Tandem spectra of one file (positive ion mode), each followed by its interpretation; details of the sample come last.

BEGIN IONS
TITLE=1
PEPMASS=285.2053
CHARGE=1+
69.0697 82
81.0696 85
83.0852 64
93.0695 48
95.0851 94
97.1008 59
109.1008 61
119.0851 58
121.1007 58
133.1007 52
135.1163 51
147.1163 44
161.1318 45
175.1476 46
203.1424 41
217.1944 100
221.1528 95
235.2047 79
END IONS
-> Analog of Nephrosteranic acid (CCCCCCCCCCCC1OC(=O)C(C)C1C(=O)O); mass difference -14.0157, -CH2. 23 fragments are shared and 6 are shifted. Likely C16H28O4, observed as [M+H]+. The scaffold is a hypothesis. RT = 9.8 min.
Peak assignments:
69.0697 C5H9+
81.0696 C6H9+
83.0852 C6H11+
93.0695 C7H9+
95.0851 C7H11+
97.1008 C7H13+
109.1008 C8H13+
119.0851 C9H11+
121.1007 C9H13+
133.1007 C10H13+
135.1163 C10H15+
147.1163 C11H15+
175.1476 C13H19+

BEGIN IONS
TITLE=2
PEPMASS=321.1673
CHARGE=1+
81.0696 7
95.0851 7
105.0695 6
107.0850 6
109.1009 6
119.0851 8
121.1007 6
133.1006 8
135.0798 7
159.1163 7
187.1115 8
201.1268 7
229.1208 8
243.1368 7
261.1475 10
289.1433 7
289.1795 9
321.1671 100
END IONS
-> The ion is C18H25O5+. (p = 1.00). RT = 9.8 min.
Peak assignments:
81.0696 C6H9+
95.0851 C7H11+
105.0695 C8H9+
107.0850 C8H11+
109.1009 C8H13+
119.0851 C9H11+
121.1007 C9H13+
133.1006 C10H13+
135.0798 C9H11O+
159.1163 C12H15+
187.1115 C13H15O+
201.1268 C14H17O+
229.1208 C15H17O2+ loss of C3H8O3
243.1368 C16H19O2+ loss of C2H6O3
261.1475 C16H21O3+ loss of C2H4O2
289.1433 C17H21O4+ loss of CH4O
321.1671 C18H25O5+ (precursor)

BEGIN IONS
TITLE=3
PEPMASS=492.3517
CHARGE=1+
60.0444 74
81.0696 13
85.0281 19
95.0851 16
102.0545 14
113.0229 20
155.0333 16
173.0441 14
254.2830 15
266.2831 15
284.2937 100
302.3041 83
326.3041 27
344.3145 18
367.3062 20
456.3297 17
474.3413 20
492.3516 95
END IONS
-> C25H50NO8+; most likely C25H49NO8 as [M+H]+. No structure assigned. (p = 0.84). RT = 9.8 min.
Peak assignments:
60.0444 C2H6NO+
81.0696 C6H9+
85.0281 C4H5O2+
95.0851 C7H11+
102.0545 C4H8NO2+
113.0229 C5H5O3+
155.0333 C7H7O4+
173.0441 C7H9O5+
254.2830 C17H36N+
266.2831 C18H36N+
284.2937 C18H38NO+
302.3041 C18H40NO2+
326.3041 C20H40NO2+
344.3145 C20H42NO3+
456.3297 C25H46NO6+ loss of 2 H2O
474.3413 C25H48NO7+ loss of H2O
492.3516 C25H50NO8+ (precursor)

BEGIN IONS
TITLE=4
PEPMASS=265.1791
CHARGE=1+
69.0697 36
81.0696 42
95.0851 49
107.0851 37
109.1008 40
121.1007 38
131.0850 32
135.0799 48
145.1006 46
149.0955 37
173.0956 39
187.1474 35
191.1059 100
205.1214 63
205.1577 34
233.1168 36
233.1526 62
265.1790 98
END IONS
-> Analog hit: Walleminone | C=C1CC(O)C(O)C(C)C(=O)CC2C1CC2(C)C | [M+H-H2O]+ | delta +30.0106 | +CH2O. (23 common, 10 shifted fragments) Ion formula C16H25O3+. The formula is firmer than the structure. RT = 9.9 min.
Peak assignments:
69.0697 C5H9+
81.0696 C6H9+
95.0851 C7H11+
107.0851 C8H11+
109.1008 C8H13+
121.1007 C9H13+
131.0850 C10H11+
135.0799 C9H11O+
145.1006 C11H13+
149.0955 C10H13O+
191.1059 C12H15O2+ loss of C4H10O
205.1214 C13H17O2+ loss of C3H8O
205.1577 C14H21O+ loss of C2H4O2
265.1790 C16H25O3+ (precursor)

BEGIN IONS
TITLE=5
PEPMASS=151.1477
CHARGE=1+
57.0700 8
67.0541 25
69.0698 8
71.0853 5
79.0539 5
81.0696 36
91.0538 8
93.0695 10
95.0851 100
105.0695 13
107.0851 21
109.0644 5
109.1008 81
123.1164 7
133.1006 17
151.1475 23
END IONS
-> The ion is C11H19+. (p = 1.00). RT = 9.9 min.
Peak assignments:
57.0700 C4H9+ loss of C7H10
67.0541 C5H7+ loss of C6H12
69.0698 C5H9+ loss of C6H10
71.0853 C5H11+ loss of C6H8
79.0539 C6H7+ loss of C5H12
81.0696 C6H9+ loss of C5H10
93.0695 C7H9+ loss of C4H10
95.0851 C7H11+ loss of C4H8
107.0851 C8H11+ loss of C3H8
109.1008 C8H13+ loss of C3H6
123.1164 C9H15+ loss of C2H4
151.1475 C11H19+ (precursor)

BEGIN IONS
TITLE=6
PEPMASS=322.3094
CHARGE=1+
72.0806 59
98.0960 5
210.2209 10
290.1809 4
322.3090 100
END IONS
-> The ion is C21H40NO+. (p = 0.98). RT = 10.0 min.
Peak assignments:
72.0806 C4H10N+
98.0960 C6H12N+
210.2209 C14H28N+
322.3090 C21H40NO+ (precursor)

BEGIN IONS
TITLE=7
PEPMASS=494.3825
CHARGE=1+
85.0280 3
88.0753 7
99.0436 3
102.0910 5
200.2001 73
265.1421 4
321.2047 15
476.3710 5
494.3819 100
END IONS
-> C29H52NO5+; most likely C29H51NO5 as [M+H]+. No structure assigned. (p = 0.74). RT = 10.0 min.
Peak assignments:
85.0280 C4H5O2+
88.0753 C4H10NO+
99.0436 C5H7O2+
102.0910 C5H12NO+
200.2001 C12H26NO+
265.1421 C15H21O4+
321.2047 C19H29O4+
476.3710 C29H50NO4+ loss of H2O
494.3819 C29H52NO5+ (precursor)

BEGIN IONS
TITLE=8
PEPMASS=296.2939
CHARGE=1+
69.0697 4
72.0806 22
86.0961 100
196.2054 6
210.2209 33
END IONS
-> C19H38NO+; most likely C19H37NO as [M+H]+. No structure assigned. (p = 0.76). RT = 10.1 min.
Peak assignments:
69.0697 C5H9+
72.0806 C4H10N+
86.0961 C5H12N+
196.2054 C13H26N+
210.2209 C14H28N+ loss of C5H10O

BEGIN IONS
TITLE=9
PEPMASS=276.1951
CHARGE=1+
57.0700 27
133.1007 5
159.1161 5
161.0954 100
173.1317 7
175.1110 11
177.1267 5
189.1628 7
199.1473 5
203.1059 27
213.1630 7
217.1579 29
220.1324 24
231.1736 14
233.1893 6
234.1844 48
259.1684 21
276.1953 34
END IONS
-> The ion is C17H26NO2+. (p = 0.98). RT = 10.1 min.
Peak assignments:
57.0700 C4H9+
133.1007 C10H13+
159.1161 C12H15+
161.0954 C11H13O+
173.1317 C13H17+
175.1110 C12H15O+
177.1267 C12H17O+ loss of C5H9NO
189.1628 C14H21+ loss of C3H5NO2
199.1473 C15H19+ loss of C2H7NO2
203.1059 C13H15O2+ loss of C4H11N
213.1630 C16H21+ loss of CH5NO2
217.1579 C15H21O+ loss of C2H5NO
220.1324 C13H18NO2+ loss of C4H8
231.1736 C16H23O+ loss of CH3NO
233.1893 C16H25O+ loss of HNCO
234.1844 C15H24NO+ loss of C2H2O
259.1684 C17H23O2+ loss of NH3
276.1953 C17H26NO2+ (precursor)

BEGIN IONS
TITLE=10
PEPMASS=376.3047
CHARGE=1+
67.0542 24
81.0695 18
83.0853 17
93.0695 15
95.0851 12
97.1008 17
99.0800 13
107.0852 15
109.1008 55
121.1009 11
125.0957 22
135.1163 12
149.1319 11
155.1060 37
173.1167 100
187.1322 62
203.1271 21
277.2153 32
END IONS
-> C20H42NO5+; most likely C20H38O5 as [M+NH4]+. No structure assigned. (p = 0.93). RT = 10.1 min.
Peak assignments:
67.0542 C5H7+
81.0695 C6H9+
83.0853 C6H11+
93.0695 C7H9+
95.0851 C7H11+
97.1008 C7H13+
99.0800 C6H11O+
107.0852 C8H11+
109.1008 C8H13+
121.1009 C9H13+
125.0957 C8H13O+
135.1163 C10H15+
149.1319 C11H17+
155.1060 C9H15O2+
173.1167 C9H17O3+
187.1322 C10H19O3+
203.1271 C10H19O4+
277.2153 C18H29O2+ loss of C2H13NO3

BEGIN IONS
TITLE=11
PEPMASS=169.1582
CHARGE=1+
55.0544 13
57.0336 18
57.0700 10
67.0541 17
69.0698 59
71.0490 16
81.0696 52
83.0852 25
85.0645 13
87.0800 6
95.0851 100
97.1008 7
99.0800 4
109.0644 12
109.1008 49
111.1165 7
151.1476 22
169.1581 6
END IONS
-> The ion is C11H21O+. (p = 1.00). RT = 10.2 min.
Peak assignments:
55.0544 C4H7+
57.0336 C3H5O+
57.0700 C4H9+
67.0541 C5H7+
69.0698 C5H9+
71.0490 C4H7O+ loss of C7H14
81.0696 C6H9+ loss of C5H12O
83.0852 C6H11+ loss of C5H10O
85.0645 C5H9O+ loss of C6H12
87.0800 C5H11O+ loss of C6H10
95.0851 C7H11+ loss of C4H10O
97.1008 C7H13+ loss of C4H8O
99.0800 C6H11O+ loss of C5H10
109.1008 C8H13+ loss of C3H8O
111.1165 C8H15+ loss of C3H6O
151.1476 C11H19+ loss of H2O
169.1581 C11H21O+ (precursor)

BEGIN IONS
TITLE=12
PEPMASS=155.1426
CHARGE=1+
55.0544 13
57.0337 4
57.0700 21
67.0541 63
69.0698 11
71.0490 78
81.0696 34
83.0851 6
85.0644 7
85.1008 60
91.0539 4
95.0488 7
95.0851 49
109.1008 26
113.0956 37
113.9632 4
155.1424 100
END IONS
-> The ion is C10H19O+. Possibly formed in the source. (p = 1.00). RT = 10.2 min.
Peak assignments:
55.0544 C4H7+
57.0337 C3H5O+ loss of C7H14
57.0700 C4H9+ loss of C6H10O
67.0541 C5H7+ loss of C5H12O
69.0698 C5H9+ loss of C5H10O
71.0490 C4H7O+ loss of C6H12
81.0696 C6H9+ loss of C4H10O
83.0851 C6H11+ loss of C4H8O
85.0644 C5H9O+ loss of C5H10
85.1008 C6H13+ loss of C4H6O
95.0851 C7H11+ loss of C3H8O
109.1008 C8H13+ loss of C2H6O
113.0956 C7H13O+ loss of C3H6
155.1424 C10H19O+ (precursor)

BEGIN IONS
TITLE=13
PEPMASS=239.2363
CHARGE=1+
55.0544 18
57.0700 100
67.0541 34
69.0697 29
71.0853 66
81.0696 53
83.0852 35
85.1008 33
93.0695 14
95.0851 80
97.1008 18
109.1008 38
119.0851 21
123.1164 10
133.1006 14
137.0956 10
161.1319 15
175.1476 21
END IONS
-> The ion is C16H31O+. (p = 1.00). RT = 10.2 min.
Peak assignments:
55.0544 C4H7+
57.0700 C4H9+
67.0541 C5H7+
69.0697 C5H9+
71.0853 C5H11+
81.0696 C6H9+
83.0852 C6H11+
85.1008 C6H13+
93.0695 C7H9+
95.0851 C7H11+
97.1008 C7H13+
109.1008 C8H13+
123.1164 C9H15+

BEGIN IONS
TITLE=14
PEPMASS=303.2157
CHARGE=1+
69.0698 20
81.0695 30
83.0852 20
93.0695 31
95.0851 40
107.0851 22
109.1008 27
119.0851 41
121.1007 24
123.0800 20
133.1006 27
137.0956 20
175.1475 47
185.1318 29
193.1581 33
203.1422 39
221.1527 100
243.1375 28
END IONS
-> C16H31O5+; most likely C16H30O5 as [M+H]+. No structure assigned. (p = 0.96). RT = 10.2 min.
Peak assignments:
69.0698 C5H9+
81.0695 C6H9+
83.0852 C6H11+
93.0695 C7H9+
95.0851 C7H11+
107.0851 C8H11+
109.1008 C8H13+
119.0851 C9H11+
121.1007 C9H13+
123.0800 C8H11O+
133.1006 C10H13+
137.0956 C9H13O+
175.1475 C13H19+
185.1318 C14H17+
193.1581 C13H21O+
203.1422 C14H19O+
221.1527 C14H21O2+ loss of C2H10O3

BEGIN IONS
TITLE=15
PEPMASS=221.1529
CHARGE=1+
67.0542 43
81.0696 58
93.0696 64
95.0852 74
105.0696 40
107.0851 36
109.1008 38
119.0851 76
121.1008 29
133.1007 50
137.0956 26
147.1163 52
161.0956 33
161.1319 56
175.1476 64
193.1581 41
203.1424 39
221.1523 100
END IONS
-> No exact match. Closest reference: 1-methyl-4-(6-methylhept-5-en-2-yl)-2,3-dioxabicyclo[2.2.2]oct-5-ene, CC(C)=CCCC(C)C12C=CC(C)(CC1)OO2 ([M+H-H2O]+ 219.1743), shifted by +1.9793 (+O -CH2). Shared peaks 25, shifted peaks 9. Ion formula C14H21O2+. The formula is firmer than the structure. May be an in-source fragment of scan 14. RT = 10.2 min.
Peak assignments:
67.0542 C5H7+
81.0696 C6H9+
93.0696 C7H9+
95.0852 C7H11+
105.0696 C8H9+
107.0851 C8H11+
109.1008 C8H13+
119.0851 C9H11+
121.1008 C9H13+
133.1007 C10H13+ loss of C4H8O2
137.0956 C9H13O+ loss of C5H8O
147.1163 C11H15+ loss of C3H6O2
161.0956 C11H13O+ loss of C3H8O
161.1319 C12H17+ loss of C2H4O2
175.1476 C13H19+ loss of CH2O2
193.1581 C13H21O+ loss of CO
203.1424 C14H19O+ loss of H2O
221.1523 C14H21O2+ (precursor)

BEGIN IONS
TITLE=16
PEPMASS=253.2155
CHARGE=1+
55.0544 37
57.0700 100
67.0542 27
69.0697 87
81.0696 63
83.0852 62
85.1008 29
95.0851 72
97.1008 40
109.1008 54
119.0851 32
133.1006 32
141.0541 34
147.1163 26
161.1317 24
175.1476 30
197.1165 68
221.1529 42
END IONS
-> The ion is C16H29O2+. (p = 1.00). RT = 10.2 min.
Peak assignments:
55.0544 C4H7+
57.0700 C4H9+
67.0542 C5H7+
69.0697 C5H9+
81.0696 C6H9+
83.0852 C6H11+
85.1008 C6H13+
95.0851 C7H11+
97.1008 C7H13+
109.1008 C8H13+
119.0851 C9H11+
133.1006 C10H13+
175.1476 C13H19+ loss of C3H10O2

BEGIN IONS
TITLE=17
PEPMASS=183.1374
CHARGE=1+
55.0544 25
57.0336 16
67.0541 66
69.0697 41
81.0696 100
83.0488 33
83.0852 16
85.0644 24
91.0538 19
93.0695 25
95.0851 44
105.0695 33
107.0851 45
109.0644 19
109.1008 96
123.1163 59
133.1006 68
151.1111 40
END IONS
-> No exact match. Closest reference: 3-hydroxy-4-decenoic acid, CCCCCC=CC(O)CC(=O)O ([M+H-H2O]+ 169.1223), shifted by +14.0157 (+CH2). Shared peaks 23, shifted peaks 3. Ion formula C11H19O2+. Likely change: one more CH2 (methylated form or homolog). Treat the relationship as a lead only. RT = 10.3 min.
Peak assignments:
55.0544 C4H7+
57.0336 C3H5O+
67.0541 C5H7+
69.0697 C5H9+
81.0696 C6H9+
83.0488 C5H7O+
83.0852 C6H11+
85.0644 C5H9O+ loss of C6H10O
91.0538 C7H7+ loss of C4H12O2
93.0695 C7H9+ loss of C4H10O2
95.0851 C7H11+ loss of C4H8O2
105.0695 C8H9+ loss of C3H10O2
107.0851 C8H11+ loss of C3H8O2
109.0644 C7H9O+ loss of C4H10O
109.1008 C8H13+ loss of C3H6O2
123.1163 C9H15+ loss of C2H4O2
133.1006 C10H13+ loss of CH6O2
151.1111 C10H15O+ loss of CH4O

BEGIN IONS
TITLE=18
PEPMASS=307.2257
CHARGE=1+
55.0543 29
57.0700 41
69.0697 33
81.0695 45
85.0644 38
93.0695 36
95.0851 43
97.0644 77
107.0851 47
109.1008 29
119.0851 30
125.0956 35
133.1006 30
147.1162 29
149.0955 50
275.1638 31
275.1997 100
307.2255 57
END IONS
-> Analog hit: FA 18:3;O2 | [M+H-H2O]+ | delta +14.0157 | +CH2. 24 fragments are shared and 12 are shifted. That gives C19H31O3+. Suggests one more CH2 (methylated form or homolog). Treat the relationship as a lead only. RT = 10.3 min.
Peak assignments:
55.0543 C4H7+
69.0697 C5H9+
81.0695 C6H9+
85.0644 C5H9O+
93.0695 C7H9+
95.0851 C7H11+
97.0644 C6H9O+
107.0851 C8H11+
109.1008 C8H13+
119.0851 C9H11+
125.0956 C8H13O+
133.1006 C10H13+
147.1162 C11H15+
149.0955 C10H13O+
275.1997 C18H27O2+ loss of CH4O
307.2255 C19H31O3+ (precursor)

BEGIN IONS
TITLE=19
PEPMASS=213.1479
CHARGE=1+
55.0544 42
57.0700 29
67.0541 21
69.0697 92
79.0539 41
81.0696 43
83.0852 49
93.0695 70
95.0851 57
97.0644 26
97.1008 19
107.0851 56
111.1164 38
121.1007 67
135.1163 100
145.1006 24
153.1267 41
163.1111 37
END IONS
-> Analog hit: 12-Hydroxy lauric acid | O=C(O)CCCCCCCCCCCO | [M+H-H2O]+ | delta +13.9793 | +O -H2. 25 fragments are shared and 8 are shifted. That gives C12H21O3+. The scaffold is a hypothesis. RT = 10.3 min.
Peak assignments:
55.0544 C4H7+
57.0700 C4H9+
67.0541 C5H7+
69.0697 C5H9+
79.0539 C6H7+
81.0696 C6H9+
83.0852 C6H11+
93.0695 C7H9+
95.0851 C7H11+
97.0644 C6H9O+
97.1008 C7H13+
107.0851 C8H11+
111.1164 C8H15+
121.1007 C9H13+ loss of C3H8O3
135.1163 C10H15+ loss of C2H6O3
153.1267 C10H17O+ loss of C2H4O2

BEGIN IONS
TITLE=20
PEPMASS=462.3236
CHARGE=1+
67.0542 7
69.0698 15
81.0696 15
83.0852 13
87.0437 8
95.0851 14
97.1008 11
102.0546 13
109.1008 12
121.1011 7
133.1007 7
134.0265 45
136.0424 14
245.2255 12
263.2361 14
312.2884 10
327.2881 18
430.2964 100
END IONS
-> The ion is C24H48NO5S+. (p = 0.91). RT = 10.3 min.
Peak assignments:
67.0542 C5H7+
69.0698 C5H9+
81.0696 C6H9+
83.0852 C6H11+
87.0437 C4H7O2+
95.0851 C7H11+
97.1008 C7H13+
102.0546 C4H8NO2+
109.1008 C8H13+
121.1011 C9H13+
133.1007 C10H13+
134.0265 C4H8NO2S+
136.0424 C4H10NO2S+
245.2255 C18H29+
263.2361 C18H31O+
312.2884 C19H38NO2+
327.2881 C20H39O3+
430.2964 C23H44NO4S+ loss of CH4O

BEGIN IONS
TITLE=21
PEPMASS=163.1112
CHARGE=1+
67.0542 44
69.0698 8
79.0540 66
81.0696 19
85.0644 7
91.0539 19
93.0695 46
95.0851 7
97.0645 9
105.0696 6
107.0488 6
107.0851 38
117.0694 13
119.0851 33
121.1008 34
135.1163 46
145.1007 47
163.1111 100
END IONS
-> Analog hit: 3-(2-methylpropyl)-3a,4,5,6-tetrahydro-2-benzofuran-1(3h)-one | CC(C)CC1OC(=O)C2=CCCCC21 | [M+H-H2O]+ | delta -14.0157 | -CH2. 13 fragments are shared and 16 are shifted. Ion formula C11H15O+. The link is tentative. RT = 10.4 min.
Peak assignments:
67.0542 C5H7+ loss of C6H8O
69.0698 C5H9+ loss of C6H6O
79.0540 C6H7+ loss of C5H8O
81.0696 C6H9+ loss of C5H6O
91.0539 C7H7+ loss of C4H8O
93.0695 C7H9+ loss of C4H6O
95.0851 C7H11+ loss of C4H4O
97.0645 C6H9O+ loss of C5H6
105.0696 C8H9+ loss of C3H6O
107.0488 C7H7O+ loss of C4H8
107.0851 C8H11+ loss of C3H4O
117.0694 C9H9+ loss of C2H6O
119.0851 C9H11+ loss of C2H4O
121.1008 C9H13+ loss of C2H2O
135.1163 C10H15+ loss of CO
145.1007 C11H13+ loss of H2O
163.1111 C11H15O+ (precursor)

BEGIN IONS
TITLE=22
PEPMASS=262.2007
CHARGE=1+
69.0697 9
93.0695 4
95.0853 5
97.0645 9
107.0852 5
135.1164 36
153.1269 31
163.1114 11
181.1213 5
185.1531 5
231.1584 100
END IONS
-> The ion is C13H28NO4+. (p = 1.00). RT = 10.5 min.
Peak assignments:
69.0697 C5H9+
93.0695 C7H9+
95.0853 C7H11+
97.0645 C6H9O+
107.0852 C8H11+
135.1164 C10H15+
153.1269 C10H17O+
163.1114 C11H15O+ loss of C2H13NO3
181.1213 C11H17O2+ loss of C2H11NO2
185.1531 C11H21O2+ loss of C2H7NO2
231.1584 C12H23O4+ loss of CH5N

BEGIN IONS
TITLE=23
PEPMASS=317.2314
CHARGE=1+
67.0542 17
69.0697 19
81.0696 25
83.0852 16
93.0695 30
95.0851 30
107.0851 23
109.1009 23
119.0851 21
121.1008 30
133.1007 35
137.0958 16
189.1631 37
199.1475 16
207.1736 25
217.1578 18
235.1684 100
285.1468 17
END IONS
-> C17H33O5+; most likely C17H32O5 as [M+H]+. No structure assigned. (p = 0.98). RT = 10.5 min.
Peak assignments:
67.0542 C5H7+
69.0697 C5H9+
81.0696 C6H9+
83.0852 C6H11+
93.0695 C7H9+
95.0851 C7H11+
107.0851 C8H11+
109.1009 C8H13+
119.0851 C9H11+
121.1008 C9H13+
133.1007 C10H13+
137.0958 C9H13O+
189.1631 C14H21+
199.1475 C15H19+
207.1736 C14H23O+
217.1578 C15H21O+
235.1684 C15H23O2+ loss of C2H10O3

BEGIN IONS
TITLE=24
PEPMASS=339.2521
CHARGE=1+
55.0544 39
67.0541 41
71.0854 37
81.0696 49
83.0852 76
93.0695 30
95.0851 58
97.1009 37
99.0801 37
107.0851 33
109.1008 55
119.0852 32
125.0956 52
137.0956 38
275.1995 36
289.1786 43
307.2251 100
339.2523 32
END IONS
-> The ion is C20H35O4+. (p = 1.00). RT = 10.5 min.
Peak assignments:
55.0544 C4H7+
67.0541 C5H7+
71.0854 C5H11+
81.0696 C6H9+
83.0852 C6H11+
93.0695 C7H9+
95.0851 C7H11+
97.1009 C7H13+
99.0801 C6H11O+
107.0851 C8H11+
109.1008 C8H13+
119.0852 C9H11+
125.0956 C8H13O+
137.0956 C9H13O+
275.1995 C18H27O2+ loss of C2H8O2
307.2251 C19H31O3+ loss of CH4O
339.2523 C20H35O4+ (precursor)

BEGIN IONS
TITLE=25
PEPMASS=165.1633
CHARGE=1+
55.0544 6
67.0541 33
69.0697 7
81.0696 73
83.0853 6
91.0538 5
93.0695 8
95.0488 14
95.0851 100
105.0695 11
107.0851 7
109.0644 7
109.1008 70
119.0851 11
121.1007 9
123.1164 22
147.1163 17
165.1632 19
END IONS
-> The ion is C12H21+. (p = 1.00). RT = 10.5 min.
Peak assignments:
55.0544 C4H7+
67.0541 C5H7+ loss of C7H14
69.0697 C5H9+ loss of C7H12
81.0696 C6H9+ loss of C6H12
83.0853 C6H11+ loss of C6H10
93.0695 C7H9+ loss of C5H12
95.0851 C7H11+ loss of C5H10
107.0851 C8H11+ loss of C4H10
109.1008 C8H13+ loss of C4H8
121.1007 C9H13+ loss of C3H8
123.1164 C9H15+ loss of C3H6
165.1632 C12H21+ (precursor)

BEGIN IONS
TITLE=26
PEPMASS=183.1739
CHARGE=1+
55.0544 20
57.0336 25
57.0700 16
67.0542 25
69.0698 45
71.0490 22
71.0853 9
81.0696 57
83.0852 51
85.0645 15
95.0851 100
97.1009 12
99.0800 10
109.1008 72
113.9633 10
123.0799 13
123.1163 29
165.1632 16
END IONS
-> C12H23O+; most likely C12H22O as [M+H]+. No structure assigned. (p = 0.71). RT = 10.5 min.
Peak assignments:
55.0544 C4H7+
57.0336 C3H5O+
57.0700 C4H9+
67.0542 C5H7+
69.0698 C5H9+
71.0490 C4H7O+
71.0853 C5H11+
81.0696 C6H9+
83.0852 C6H11+
85.0645 C5H9O+ loss of C7H14
95.0851 C7H11+ loss of C5H12O
97.1009 C7H13+ loss of C5H10O
99.0800 C6H11O+ loss of C6H12
109.1008 C8H13+ loss of C4H10O
123.1163 C9H15+ loss of C3H8O
165.1632 C12H21+ loss of H2O

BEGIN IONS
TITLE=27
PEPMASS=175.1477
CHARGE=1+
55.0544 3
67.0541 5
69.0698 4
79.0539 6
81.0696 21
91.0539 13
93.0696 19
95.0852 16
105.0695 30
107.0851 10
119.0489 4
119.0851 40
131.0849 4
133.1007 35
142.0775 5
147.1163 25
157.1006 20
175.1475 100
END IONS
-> The ion is C13H19+. Possibly formed in the source. (p = 1.00). RT = 10.6 min.
Peak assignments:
55.0544 C4H7+
67.0541 C5H7+
69.0698 C5H9+
79.0539 C6H7+ loss of C7H12
81.0696 C6H9+ loss of C7H10
91.0539 C7H7+ loss of C6H12
93.0696 C7H9+ loss of C6H10
95.0852 C7H11+ loss of C6H8
105.0695 C8H9+ loss of C5H10
107.0851 C8H11+ loss of C5H8
119.0851 C9H11+ loss of C4H8
131.0849 C10H11+ loss of C3H8
133.1007 C10H13+ loss of C3H6
147.1163 C11H15+ loss of C2H4
175.1475 C13H19+ (precursor)

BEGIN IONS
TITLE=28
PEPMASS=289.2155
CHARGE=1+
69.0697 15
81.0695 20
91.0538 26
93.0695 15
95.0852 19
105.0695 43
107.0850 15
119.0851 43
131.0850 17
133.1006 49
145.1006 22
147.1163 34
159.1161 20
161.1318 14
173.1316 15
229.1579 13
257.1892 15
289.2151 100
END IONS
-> The ion is C19H29O2+. (p = 1.00). RT = 10.6 min.
Peak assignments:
69.0697 C5H9+
81.0695 C6H9+
91.0538 C7H7+
93.0695 C7H9+
95.0852 C7H11+
105.0695 C8H9+
107.0850 C8H11+
119.0851 C9H11+
131.0850 C10H11+
133.1006 C10H13+
145.1006 C11H13+
147.1163 C11H15+
159.1161 C12H15+
161.1318 C12H17+
173.1316 C13H17+
229.1579 C16H21O+ loss of C3H8O
257.1892 C18H25O+ loss of CH4O
289.2151 C19H29O2+ (precursor)

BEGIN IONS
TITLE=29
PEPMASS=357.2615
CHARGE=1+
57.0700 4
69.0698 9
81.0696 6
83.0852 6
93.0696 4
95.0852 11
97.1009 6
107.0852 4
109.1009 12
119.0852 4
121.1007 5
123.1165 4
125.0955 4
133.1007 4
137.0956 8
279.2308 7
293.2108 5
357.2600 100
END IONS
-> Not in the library, but it fragments like FA 18:1;O2 offset by +42.0106 = +C2H2O. 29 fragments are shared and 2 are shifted. Likely C20H36O5, observed as [M+H]+. Treat the relationship as a lead only. RT = 10.6 min.
Peak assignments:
57.0700 C4H9+
69.0698 C5H9+
81.0696 C6H9+
83.0852 C6H11+
93.0696 C7H9+
95.0852 C7H11+
97.1009 C7H13+
107.0852 C8H11+
109.1009 C8H13+
119.0852 C9H11+
121.1007 C9H13+
123.1165 C9H15+
125.0955 C8H13O+
137.0956 C9H13O+
279.2308 C18H31O2+ loss of C2H6O3
357.2600 C20H37O5+ (precursor)

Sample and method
Source given for the study: environmental samples
Study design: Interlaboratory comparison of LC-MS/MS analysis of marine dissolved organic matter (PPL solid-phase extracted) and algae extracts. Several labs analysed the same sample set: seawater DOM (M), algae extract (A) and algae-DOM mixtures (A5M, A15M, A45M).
Material: algae extract 45% in marine DOM
Method: laboratory 16
Extract: PPL solid-phase extraction
Dataset: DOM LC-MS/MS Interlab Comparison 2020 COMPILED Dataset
